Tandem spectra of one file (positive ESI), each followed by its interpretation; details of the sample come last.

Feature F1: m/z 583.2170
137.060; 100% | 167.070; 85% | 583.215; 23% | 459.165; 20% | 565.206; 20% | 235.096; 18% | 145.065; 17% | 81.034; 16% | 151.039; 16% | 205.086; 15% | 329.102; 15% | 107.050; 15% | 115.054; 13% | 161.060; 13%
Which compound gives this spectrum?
C31H35O11+; most likely C31H34O11 as [M+H]+. No structure assigned. (p = 0.87). Collision energy 27.5.
Peaks: 583.215 = C31H35O11+ precursor; 565.206 = C31H33O10+ (H2O lost); 459.165 = C24H27O9+ (C7H8O2 lost); 329.102 = C18H17O6+; 235.096 = C13H15O4+; 205.086 = C12H13O3+; 167.070 = C9H11O3+; 161.060 = C10H9O2+; 151.039 = C8H7O3+; 145.065 = C10H9O+; 137.060 = C8H9O2+; 115.054 = C9H7+; 107.050 = C7H7O+; 81.034 = C5H5O+

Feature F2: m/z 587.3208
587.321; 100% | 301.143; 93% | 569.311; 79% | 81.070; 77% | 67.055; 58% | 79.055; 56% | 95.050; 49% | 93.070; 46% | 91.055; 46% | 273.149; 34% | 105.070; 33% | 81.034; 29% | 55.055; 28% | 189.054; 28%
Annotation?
Composition C33H47O9+; not identified further. (p = 0.98). Collision energy 27.5.
Peaks: 587.321 = C33H47O9+ precursor; 569.311 = C33H45O8+ (H2O lost); 301.143 = C18H21O4+; 273.149 = C17H21O3+; 189.054 = C11H9O3+; 105.070 = C8H9+; 95.050 = C6H7O+; 93.070 = C7H9+; 91.055 = C7H7+; 81.070 = C6H9+; 81.034 = C5H5O+; 79.055 = C6H7+; 67.055 = C5H7+; 55.055 = C4H7+

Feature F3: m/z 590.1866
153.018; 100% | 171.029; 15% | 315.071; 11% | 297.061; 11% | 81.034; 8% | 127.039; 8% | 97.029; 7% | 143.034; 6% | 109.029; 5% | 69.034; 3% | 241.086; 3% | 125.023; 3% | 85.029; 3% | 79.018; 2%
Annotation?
C28H32NO13+; most likely C28H28O13 as [M+NH4]+. No structure assigned. (p = 0.99). Collision energy 27.5.
Peaks: 315.071 = C13H15O9+; 297.061 = C13H13O8+; 171.029 = C7H7O5+; 153.018 = C7H5O4+; 143.034 = C6H7O4+; 127.039 = C6H7O3+; 109.029 = C6H5O2+; 97.029 = C5H5O2+; 81.034 = C5H5O+
Candidates for C28H28O13 [M+NH4]+, with the chance of each: Rhaponticin 6''-O-gallate, COc1ccc(C=Cc2cc(O)cc(OC3OC(COC(=O)c4cc(O)c(O)c(O)c4)C(O)C(O)C3O)c2)cc1O 0.12; Cc1c(O)c(Cc2ccccc2)c(O)c(C=O)c1OC1OC(COC(=O)c2cc(O)c(O)c(O)c2)C(O)C(O)C1O 0.10; O=C(OCC1OC(Oc2cc(O)c(C(=O)O)c(CCc3ccccc3)c2)C(O)C(O)C1O)c1cc(O)c(O)c(O)c1 (in silico) 0.06; Cc1c(O)c(C(=O)c2ccccc2)c(O)c(C)c1OC1OC(COC(=O)c2cc(O)c(O)c(O)c2)C(O)C(O)C1O 0.05; O=C(OC1C(CO)OC(Oc2cc(O)c(C(=O)CCc3ccccc3)c(O)c2)C(O)C1O)c1cc(O)c(O)c(O)c1 0.05; something else 0.62

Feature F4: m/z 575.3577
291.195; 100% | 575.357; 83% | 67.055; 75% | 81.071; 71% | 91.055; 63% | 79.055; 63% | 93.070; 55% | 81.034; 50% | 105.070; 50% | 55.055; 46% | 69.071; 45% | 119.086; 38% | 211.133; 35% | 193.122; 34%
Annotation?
Composition C33H51O8+; not identified further. (p = 0.93). Collision energy 27.5.
Peaks: 575.357 = C33H51O8+ precursor; 291.195 = C18H27O3+; 211.133 = C12H19O3+; 193.122 = C12H17O2+; 119.086 = C9H11+; 105.070 = C8H9+; 93.070 = C7H9+; 91.055 = C7H7+; 81.071 = C6H9+; 81.034 = C5H5O+; 79.055 = C6H7+; 69.071 = C5H9+; 67.055 = C5H7+; 55.055 = C4H7+

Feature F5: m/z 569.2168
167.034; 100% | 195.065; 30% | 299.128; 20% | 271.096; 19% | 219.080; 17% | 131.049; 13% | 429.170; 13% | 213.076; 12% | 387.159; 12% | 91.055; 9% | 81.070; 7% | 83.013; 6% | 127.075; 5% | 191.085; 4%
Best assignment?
Composition C34H33O8+; not identified further. (p = 0.97). Collision energy 27.5.
Peaks: 429.170 = C27H25O5+ (C7H8O3 lost); 387.159 = C25H23O4+ (C9H10O4 lost); 299.128 = C18H19O4+; 271.096 = C16H15O4+; 219.080 = C16H11O+; 213.076 = C10H13O5+; 195.065 = C10H11O4+; 167.034 = C8H7O4+; 131.049 = C9H7O+; 127.075 = C7H11O2+; 91.055 = C7H7+; 83.013 = C4H3O2+; 81.070 = C6H9+

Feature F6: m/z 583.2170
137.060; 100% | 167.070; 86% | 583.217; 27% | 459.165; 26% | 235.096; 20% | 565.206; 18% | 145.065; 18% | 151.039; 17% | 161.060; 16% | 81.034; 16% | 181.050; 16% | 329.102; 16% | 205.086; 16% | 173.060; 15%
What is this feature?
C31H35O11+; most likely C31H34O11 as [M+H]+. No structure assigned. (p = 0.87). Collision energy 27.5.
Peaks: 583.217 = C31H35O11+ precursor; 565.206 = C31H33O10+ (H2O lost); 459.165 = C24H27O9+ (C7H8O2 lost); 329.102 = C18H17O6+; 235.096 = C13H15O4+; 205.086 = C12H13O3+; 181.050 = C9H9O4+; 173.060 = C11H9O2+; 167.070 = C9H11O3+; 161.060 = C10H9O2+; 151.039 = C8H7O3+; 145.065 = C10H9O+; 137.060 = C8H9O2+; 81.034 = C5H5O+

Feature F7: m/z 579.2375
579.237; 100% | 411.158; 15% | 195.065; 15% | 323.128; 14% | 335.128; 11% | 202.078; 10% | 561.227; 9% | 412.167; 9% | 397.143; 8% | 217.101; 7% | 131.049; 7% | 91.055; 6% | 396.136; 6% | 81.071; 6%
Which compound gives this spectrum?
Ion formula probably C36H35O7+. (p = 0.53). Collision energy 27.5.
Peaks: 579.237 = C36H35O7+ precursor; 561.227 = C36H33O6+ (H2O lost); 412.167 = C27H24O4+•; 411.158 = C27H23O4+ (C9H12O3 lost); 397.143 = C26H21O4+ (C10H14O3 lost); 396.136 = C26H20O4+•; 335.128 = C21H19O4+; 323.128 = C20H19O4+; 217.101 = C17H13+; 202.078 = C16H10+•; 195.065 = C10H11O4+; 131.049 = C9H7O+; 91.055 = C7H7+; 81.071 = C6H9+

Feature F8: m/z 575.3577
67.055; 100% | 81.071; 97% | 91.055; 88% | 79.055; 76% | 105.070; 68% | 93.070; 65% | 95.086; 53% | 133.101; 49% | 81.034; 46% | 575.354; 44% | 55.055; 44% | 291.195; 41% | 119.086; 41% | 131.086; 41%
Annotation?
Composition C33H51O8+; not identified further. (p = 0.93). Collision energy 27.5.
Peaks: 575.354 = C33H51O8+ precursor; 291.195 = C18H27O3+; 133.101 = C10H13+; 131.086 = C10H11+; 119.086 = C9H11+; 105.070 = C8H9+; 95.086 = C7H11+; 93.070 = C7H9+; 91.055 = C7H7+; 81.071 = C6H9+; 81.034 = C5H5O+; 79.055 = C6H7+; 67.055 = C5H7+; 55.055 = C4H7+

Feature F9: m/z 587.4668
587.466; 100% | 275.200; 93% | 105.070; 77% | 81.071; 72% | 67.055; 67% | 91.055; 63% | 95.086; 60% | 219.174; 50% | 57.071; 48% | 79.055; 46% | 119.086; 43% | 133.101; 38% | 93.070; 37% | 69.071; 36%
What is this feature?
Composition C37H63O5+; not identified further. (p = 0.95). Collision energy 27.5.
Peaks: 587.466 = C37H63O5+ precursor; 275.200 = C18H27O2+; 219.174 = C15H23O+; 133.101 = C10H13+; 119.086 = C9H11+; 105.070 = C8H9+; 95.086 = C7H11+; 93.070 = C7H9+; 91.055 = C7H7+; 81.071 = C6H9+; 79.055 = C6H7+; 69.071 = C5H9+; 67.055 = C5H7+; 57.071 = C4H9+

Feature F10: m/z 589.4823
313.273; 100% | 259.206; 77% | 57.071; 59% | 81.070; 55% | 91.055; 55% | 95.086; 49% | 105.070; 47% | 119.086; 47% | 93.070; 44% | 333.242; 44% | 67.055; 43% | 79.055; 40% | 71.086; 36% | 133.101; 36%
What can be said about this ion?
C37H65O5+; most likely C37H64O5 as [M+H]+. No structure assigned. (p = 0.91). Collision energy 27.5.
Peaks: 333.242 = C21H33O3+; 313.273 = C19H37O3+; 259.206 = C18H27O+; 133.101 = C10H13+; 119.086 = C9H11+; 105.070 = C8H9+; 95.086 = C7H11+; 93.070 = C7H9+; 91.055 = C7H7+; 81.070 = C6H9+; 79.055 = C6H7+; 71.086 = C5H11+; 67.055 = C5H7+; 57.071 = C4H9+

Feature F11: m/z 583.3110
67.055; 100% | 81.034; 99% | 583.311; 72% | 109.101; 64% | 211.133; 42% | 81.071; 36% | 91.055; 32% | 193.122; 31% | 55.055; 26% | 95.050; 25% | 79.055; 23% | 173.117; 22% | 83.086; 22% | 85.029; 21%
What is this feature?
Composition C30H47O11+; not identified further. (p = 0.99). Collision energy 27.5.
Peaks: 583.311 = C30H47O11+ precursor; 211.133 = C12H19O3+; 193.122 = C12H17O2+; 173.117 = C9H17O3+; 109.101 = C8H13+; 95.050 = C6H7O+; 91.055 = C7H7+; 85.029 = C4H5O2+; 83.086 = C6H11+; 81.071 = C6H9+; 81.034 = C5H5O+; 79.055 = C6H7+; 67.055 = C5H7+; 55.055 = C4H7+

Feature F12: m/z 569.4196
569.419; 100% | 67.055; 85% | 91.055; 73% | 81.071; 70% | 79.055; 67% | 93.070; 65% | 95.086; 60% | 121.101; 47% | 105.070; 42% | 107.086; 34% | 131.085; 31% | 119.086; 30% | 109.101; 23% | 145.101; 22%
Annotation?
Composition C36H57O5+; not identified further. (p = 0.93). Collision energy 27.5.
Peaks: 569.419 = C36H57O5+ precursor; 145.101 = C11H13+; 131.085 = C10H11+; 121.101 = C9H13+; 119.086 = C9H11+; 109.101 = C8H13+; 107.086 = C8H11+; 105.070 = C8H9+; 95.086 = C7H11+; 93.070 = C7H9+; 91.055 = C7H7+; 81.071 = C6H9+; 79.055 = C6H7+; 67.055 = C5H7+

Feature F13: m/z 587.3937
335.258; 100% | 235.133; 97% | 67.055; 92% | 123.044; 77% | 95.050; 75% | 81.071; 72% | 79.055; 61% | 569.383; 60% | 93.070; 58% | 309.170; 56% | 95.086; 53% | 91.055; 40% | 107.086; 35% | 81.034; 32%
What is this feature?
Composition C35H55O7+; not identified further. (p = 0.97). Collision energy 27.5.
Peaks: 569.383 = C35H53O6+ (H2O lost); 335.258 = C21H35O3+; 309.170 = C17H25O5+; 235.133 = C14H19O3+; 123.044 = C7H7O2+; 107.086 = C8H11+; 95.086 = C7H11+; 95.050 = C6H7O+; 93.070 = C7H9+; 91.055 = C7H7+; 81.071 = C6H9+; 81.034 = C5H5O+; 79.055 = C6H7+; 67.055 = C5H7+

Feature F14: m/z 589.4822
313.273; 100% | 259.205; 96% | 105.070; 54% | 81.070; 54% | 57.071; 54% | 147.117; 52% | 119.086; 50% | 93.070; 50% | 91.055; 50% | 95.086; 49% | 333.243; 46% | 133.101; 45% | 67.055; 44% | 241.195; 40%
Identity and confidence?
C37H65O5+; most likely C37H64O5 as [M+H]+. No structure assigned. (p = 0.92). Collision energy 27.5.
Peaks: 333.243 = C21H33O3+; 313.273 = C19H37O3+; 259.205 = C18H27O+; 241.195 = C18H25+; 147.117 = C11H15+; 133.101 = C10H13+; 119.086 = C9H11+; 105.070 = C8H9+; 95.086 = C7H11+; 93.070 = C7H9+; 91.055 = C7H7+; 81.070 = C6H9+; 67.055 = C5H7+; 57.071 = C4H9+

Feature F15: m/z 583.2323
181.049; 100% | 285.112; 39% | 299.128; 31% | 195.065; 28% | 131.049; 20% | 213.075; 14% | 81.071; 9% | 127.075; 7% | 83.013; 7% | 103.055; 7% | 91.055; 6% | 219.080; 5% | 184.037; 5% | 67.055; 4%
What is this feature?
C35H35O8+; most likely C35H34O8 as [M+H]+. No structure assigned. (p = 0.95). Collision energy 27.5.
Peaks: 299.128 = C18H19O4+; 285.112 = C17H17O4+; 219.080 = C16H11O+; 213.075 = C10H13O5+; 195.065 = C10H11O4+; 181.049 = C9H9O4+; 131.049 = C9H7O+; 127.075 = C7H11O2+; 103.055 = C8H7+; 91.055 = C7H7+; 83.013 = C4H3O2+; 81.071 = C6H9+; 67.055 = C5H7+

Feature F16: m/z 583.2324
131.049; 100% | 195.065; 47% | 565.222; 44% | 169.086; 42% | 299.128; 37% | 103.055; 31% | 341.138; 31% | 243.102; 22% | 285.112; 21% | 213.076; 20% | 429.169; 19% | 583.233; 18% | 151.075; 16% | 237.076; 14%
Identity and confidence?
Composition C35H35O8+; not identified further. (p = 0.98). Collision energy 27.5.
Peaks: 583.233 = C35H35O8+ precursor; 565.222 = C35H33O7+ (H2O lost); 429.169 = C27H25O5+ (C8H10O3 lost); 341.138 = C20H21O5+; 299.128 = C18H19O4+; 285.112 = C17H17O4+; 243.102 = C15H15O3+; 237.076 = C12H13O5+; 213.076 = C10H13O5+; 195.065 = C10H11O4+; 169.086 = C9H13O3+; 151.075 = C9H11O2+; 131.049 = C9H7O+; 103.055 = C8H7+

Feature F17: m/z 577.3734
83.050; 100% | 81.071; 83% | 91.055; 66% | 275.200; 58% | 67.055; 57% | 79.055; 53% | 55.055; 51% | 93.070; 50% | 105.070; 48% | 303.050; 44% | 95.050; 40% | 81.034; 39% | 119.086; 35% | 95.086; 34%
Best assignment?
Composition C33H53O8+; not identified further. (p = 0.96). Collision energy 27.5.
Peaks: 275.200 = C18H27O2+; 119.086 = C9H11+; 105.070 = C8H9+; 95.086 = C7H11+; 95.050 = C6H7O+; 93.070 = C7H9+; 91.055 = C7H7+; 83.050 = C5H7O+; 81.071 = C6H9+; 81.034 = C5H5O+; 79.055 = C6H7+; 67.055 = C5H7+; 55.055 = C4H7+

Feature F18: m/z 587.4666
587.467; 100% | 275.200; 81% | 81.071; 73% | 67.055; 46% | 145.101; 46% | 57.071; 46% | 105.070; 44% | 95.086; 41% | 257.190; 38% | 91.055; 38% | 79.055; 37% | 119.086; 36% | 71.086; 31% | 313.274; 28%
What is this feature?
Composition C37H63O5+; not identified further. (p = 0.95). Collision energy 27.5.
Peaks: 587.467 = C37H63O5+ precursor; 313.274 = C19H37O3+; 275.200 = C18H27O2+; 257.190 = C18H25O+; 145.101 = C11H13+; 119.086 = C9H11+; 105.070 = C8H9+; 95.086 = C7H11+; 91.055 = C7H7+; 81.071 = C6H9+; 79.055 = C6H7+; 71.086 = C5H11+; 67.055 = C5H7+; 57.071 = C4H9+

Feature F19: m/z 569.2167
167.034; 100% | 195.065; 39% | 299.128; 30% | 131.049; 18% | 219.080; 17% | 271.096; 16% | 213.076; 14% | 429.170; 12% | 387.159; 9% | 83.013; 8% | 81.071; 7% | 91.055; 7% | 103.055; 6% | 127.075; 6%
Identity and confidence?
C34H33O8+; most likely C34H32O8 as [M+H]+. No structure assigned. (p = 0.96). Collision energy 27.5.
Peaks: 429.170 = C27H25O5+ (C7H8O3 lost); 387.159 = C25H23O4+ (C9H10O4 lost); 299.128 = C18H19O4+; 271.096 = C16H15O4+; 219.080 = C16H11O+; 213.076 = C10H13O5+; 195.065 = C10H11O4+; 167.034 = C8H7O4+; 131.049 = C9H7O+; 127.075 = C7H11O2+; 103.055 = C8H7+; 91.055 = C7H7+; 83.013 = C4H3O2+; 81.071 = C6H9+

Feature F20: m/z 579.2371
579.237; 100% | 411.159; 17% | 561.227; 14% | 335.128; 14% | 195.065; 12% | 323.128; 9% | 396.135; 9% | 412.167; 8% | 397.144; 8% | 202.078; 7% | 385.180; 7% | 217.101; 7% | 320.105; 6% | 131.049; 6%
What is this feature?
Ion formula probably C36H35O7+. (p = 0.53). Collision energy 27.5.
Peaks: 579.237 = C36H35O7+ precursor; 561.227 = C36H33O6+ (H2O lost); 412.167 = C27H24O4+•; 411.159 = C27H23O4+ (C9H12O3 lost); 397.144 = C26H21O4+ (C10H14O3 lost); 396.135 = C26H20O4+•; 385.180 = C26H25O3+ (C10H10O4 lost); 335.128 = C21H19O4+; 323.128 = C20H19O4+; 320.105 = C20H16O4+•; 217.101 = C17H13+; 202.078 = C16H10+•; 195.065 = C10H11O4+; 131.049 = C9H7O+

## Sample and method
Species named by the depositors: Morella rubra
MS platform: Q Exactive
Title: Reference metabolome of Morella rubra, several tissues, redundant spectra removed
